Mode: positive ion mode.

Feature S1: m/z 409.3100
409.3094 999 C28H41O2+ (precursor)
283.2054 447 C20H27O+
95.0856 427 C7H11+
83.0858 426 C6H11+
267.1741 399 C19H23O+
109.1012 398 C8H13+
391.2944 364
119.0855 347 C9H11+
173.0961 343 C12H13O+
81.0701 309 C6H9+
107.0856 302 C8H11+
171.1172 269 C13H15+
191.1067 263 C12H15O2+
121.1012 260 C9H13+
197.1324 260 C15H17+
157.1015 246 C12H13+
284.1772 244 C19H24O2+•
133.1012 240 C10H13+
Result: Ion formula C28H41O2+; adduct and structure open. Confidence 0.99. It comes off at 19.6 min.

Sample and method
Organism: Fusarium culmorum
Mass spectrometer: Q-Exactive
Preparation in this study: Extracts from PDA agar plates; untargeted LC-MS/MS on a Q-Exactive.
Medium: PDA agar
Treatment: monoculture
Project: Fusarium - Serratia Interaction
Tags: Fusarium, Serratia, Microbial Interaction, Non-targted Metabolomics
